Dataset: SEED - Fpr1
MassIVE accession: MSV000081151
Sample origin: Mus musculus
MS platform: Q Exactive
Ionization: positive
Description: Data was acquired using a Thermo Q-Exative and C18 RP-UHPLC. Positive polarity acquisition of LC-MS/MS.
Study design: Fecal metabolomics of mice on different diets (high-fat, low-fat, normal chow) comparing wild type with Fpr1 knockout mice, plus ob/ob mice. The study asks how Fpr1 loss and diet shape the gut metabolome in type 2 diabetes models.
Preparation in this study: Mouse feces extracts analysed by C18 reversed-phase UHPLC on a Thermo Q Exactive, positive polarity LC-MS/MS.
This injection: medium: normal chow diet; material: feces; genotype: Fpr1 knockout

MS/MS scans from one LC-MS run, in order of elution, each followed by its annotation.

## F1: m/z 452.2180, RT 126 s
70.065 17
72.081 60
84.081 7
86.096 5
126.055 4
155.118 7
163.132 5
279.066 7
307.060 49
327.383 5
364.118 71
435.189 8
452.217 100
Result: C25H30N3O5+ fits the precursor and fragments; [M+H]+ of C25H29N3O5. Structure not assigned.
Peak assignments: 70.065 = C4H8N+; 72.081 = C4H10N+; 84.081 = C5H10N+; 86.096 = C5H12N+; 126.055 = C6H8NO2+; 155.118 = C8H15N2O+; 163.132 = C8H19O3+; 279.066 = C17H11O4+ (loss of C8H19N3O); 307.060 = C18H11O5+ (loss of C7H19N3); 364.118 = C21H18NO5+ (loss of C4H12N2); 435.189 = C25H27N2O5+ (loss of NH3); 452.217 = C25H30N3O5+ precursor

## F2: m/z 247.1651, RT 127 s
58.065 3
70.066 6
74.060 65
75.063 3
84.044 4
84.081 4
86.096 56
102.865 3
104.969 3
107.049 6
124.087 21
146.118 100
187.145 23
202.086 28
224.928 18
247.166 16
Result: C11H23N2O4+; most likely C11H22N2O4 as [M+H]+. No structure assigned.
Chance of each structure for C11H22N2O4 [M+H]+: COC(=O)C(CC(C)C)NC(=O)C(N)C(C)O (in silico) 10%; CCC(C)C(NC(=O)C(N)C(C)O)C(=O)OC (in silico) 3%; something else 87%
Peak assignments: 70.066 = C4H8N+ (loss of C7H15NO4); 74.060 = C3H8NO+ (loss of C8H15NO3); 84.044 = C4H6NO+ (loss of C7H17NO3); 86.096 = C5H12N+ (loss of C6H11NO4); 107.049 = C7H7O+ (loss of C4H16N2O3); 146.118 = C7H16NO2+ (loss of C4H7NO2); 187.145 = C9H19N2O2+ (loss of C2H4O2); 247.166 = C11H23N2O4+ precursor

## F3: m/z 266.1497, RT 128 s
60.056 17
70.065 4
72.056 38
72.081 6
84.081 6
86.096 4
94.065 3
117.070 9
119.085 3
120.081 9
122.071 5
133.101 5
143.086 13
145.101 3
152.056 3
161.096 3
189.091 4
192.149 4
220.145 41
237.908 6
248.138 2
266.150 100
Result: C13H20N3O3+; most likely C13H19N3O3 as [M+H]+. No structure assigned.
Peak assignments: 70.065 = C4H8N+ (loss of C9H12N2O3); 72.081 = C4H10N+ (loss of C9H10N2O3); 84.081 = C5H10N+ (loss of C8H10N2O3); 86.096 = C5H12N+ (loss of C8H8N2O3); 94.065 = C6H8N+ (loss of C7H12N2O3); 117.070 = C9H9+ (loss of C4H11N3O3); 119.085 = C9H11+ (loss of C4H9N3O3); 120.081 = C8H10N+ (loss of C5H10N2O3); 122.071 = C6H8N3+ (loss of C7H12O3); 133.101 = C10H13+ (loss of C3H7N3O3); 143.086 = C11H11+ (loss of C2H9N3O3); 145.101 = C11H13+ (loss of C2H7N3O3); 161.096 = C11H13O+ (loss of C2H7N3O2); 189.091 = C12H13O2+ (loss of CH7N3O); 192.149 = C11H18N3+ (loss of C2H2O3); 220.145 = C12H18N3O+ (loss of CH2O2); 248.138 = C13H18N3O2+ (loss of H2O); 266.150 = C13H20N3O3+ precursor

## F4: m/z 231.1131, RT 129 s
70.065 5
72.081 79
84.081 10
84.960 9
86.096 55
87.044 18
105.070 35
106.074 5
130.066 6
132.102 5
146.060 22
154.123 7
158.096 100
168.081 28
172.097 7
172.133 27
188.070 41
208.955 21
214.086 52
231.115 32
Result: The ion is C13H15N2O2+.
Peak assignments: 70.065 = C4H8N+ (loss of C9H7NO2); 72.081 = C4H10N+ (loss of C9H5NO2); 84.081 = C5H10N+ (loss of C8H5NO2); 87.044 = C4H7O2+ (loss of C9H8N2); 105.070 = C8H9+ (loss of C5H6N2O2); 130.066 = C9H8N+ (loss of C4H7NO2); 146.060 = C9H8NO+ (loss of C4H7NO); 158.096 = C11H12N+ (loss of C2H3NO2); 168.081 = C12H10N+ (loss of CH5NO2); 188.070 = C11H10NO2+ (loss of C2H5N); 214.086 = C13H12NO2+ (loss of NH3); 231.115 = C13H15N2O2+ precursor

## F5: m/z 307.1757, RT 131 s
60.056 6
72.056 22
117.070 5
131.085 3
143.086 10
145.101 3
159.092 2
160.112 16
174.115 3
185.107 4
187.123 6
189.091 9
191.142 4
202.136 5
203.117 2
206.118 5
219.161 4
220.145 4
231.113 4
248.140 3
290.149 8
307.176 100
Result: Ion formula probably C15H23N4O3+.
Peak assignments: 117.070 = C9H9+ (loss of C6H14N4O3); 131.085 = C10H11+ (loss of C5H12N4O3); 143.086 = C11H11+ (loss of C4H12N4O3); 145.101 = C11H13+ (loss of C4H10N4O3); 159.092 = C10H11N2+ (loss of C5H12N2O3); 160.112 = C11H14N+ (loss of C4H9N3O3); 174.115 = C11H14N2+•; 185.107 = C12H13N2+ (loss of C3H10N2O3); 187.123 = C12H15N2+ (loss of C3H8N2O3); 189.091 = C12H13O2+ (loss of C3H10N4O); 191.142 = C11H17N3+•; 203.117 = C12H15N2O+ (loss of C3H8N2O2); 206.118 = C12H16NO2+ (loss of C3H7N3O); 219.161 = C12H19N4+ (loss of C3H4O3); 220.145 = C12H18N3O+ (loss of C3H5NO2); 231.113 = C13H15N2O2+ (loss of C2H8N2O); 248.140 = C13H18N3O2+ (loss of C2H5NO); 290.149 = C15H20N3O3+ (loss of NH3); 307.176 = C15H23N4O3+ precursor

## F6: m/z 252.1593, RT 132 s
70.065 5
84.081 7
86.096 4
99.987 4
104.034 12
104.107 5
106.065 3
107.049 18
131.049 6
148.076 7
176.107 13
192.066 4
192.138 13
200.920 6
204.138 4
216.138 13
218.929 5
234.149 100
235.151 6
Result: C14H22NO3+; most likely C14H21NO3 as [M+H]+. No structure assigned.
Peak assignments: 70.065 = C4H8N+ (loss of C10H14O3); 84.081 = C5H10N+ (loss of C9H12O3); 104.034 = C3H6NO3+ (loss of C11H16); 104.107 = C5H14NO+ (loss of C9H8O2); 107.049 = C7H7O+ (loss of C7H15NO2); 131.049 = C9H7O+ (loss of C5H15NO2); 148.076 = C9H10NO+ (loss of C5H12O2); 176.107 = C11H14NO+ (loss of C3H8O2); 192.138 = C12H18NO+ (loss of C2H4O2); 204.138 = C13H18NO+ (loss of CH4O2); 216.138 = C14H18NO+ (loss of 2 H2O); 234.149 = C14H20NO2+ (loss of H2O)

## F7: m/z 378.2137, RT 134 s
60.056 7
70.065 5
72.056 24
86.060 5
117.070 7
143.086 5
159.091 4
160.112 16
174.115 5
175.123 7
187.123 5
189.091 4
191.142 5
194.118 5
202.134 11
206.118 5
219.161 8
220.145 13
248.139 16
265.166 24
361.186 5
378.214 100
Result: Ion formula probably C18H28N5O4+.
Chance of each structure for C18H27N5O4 [M+H]+: COCC(=O)N1CCc2[nH]cnc2C12CCN(C(=O)C(C)NC(C)=O)CC2 21%; COCC(=O)N1CCc2[nH]cnc2C12CCN(C(=O)C1CC(O)CN1)CC2 5%; something else 74%
Peak assignments: 70.065 = C4H8N+; 86.060 = C4H8NO+; 117.070 = C9H9+; 143.086 = C11H11+; 159.091 = C10H11N2+; 160.112 = C11H14N+; 174.115 = C11H14N2+•; 175.123 = C11H15N2+; 187.123 = C12H15N2+ (loss of C6H13N3O4); 189.091 = C12H13O2+ (loss of C6H15N5O2); 191.142 = C11H17N3+•; 194.118 = C11H16NO2+ (loss of C7H12N4O2); 202.134 = C12H16N3+ (loss of C6H12N2O4); 206.118 = C12H16NO2+ (loss of C6H12N4O2); 219.161 = C12H19N4+ (loss of C6H9NO4); 220.145 = C12H18N3O+ (loss of C6H10N2O3); 248.139 = C13H18N3O2+ (loss of C5H10N2O2); 265.166 = C13H21N4O2+ (loss of C5H7NO2); 361.186 = C18H25N4O4+ (loss of NH3); 378.214 = C18H28N5O4+ precursor

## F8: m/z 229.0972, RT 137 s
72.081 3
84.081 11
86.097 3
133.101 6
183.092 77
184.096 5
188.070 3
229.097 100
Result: Ion formula probably C13H13N2O2+.
Chance of each structure for C13H12N2O2 [M+H]+: CC1=NC(C(=O)O)Cc2c1[nH]c1ccccc21 32%; something else 68%
Peak assignments: 133.101 = C10H13+ (loss of C3N2O2); 183.092 = C12H11N2+ (loss of CH2O2); 188.070 = C11H10NO2+ (loss of C2H3N); 229.097 = C13H13N2O2+ precursor
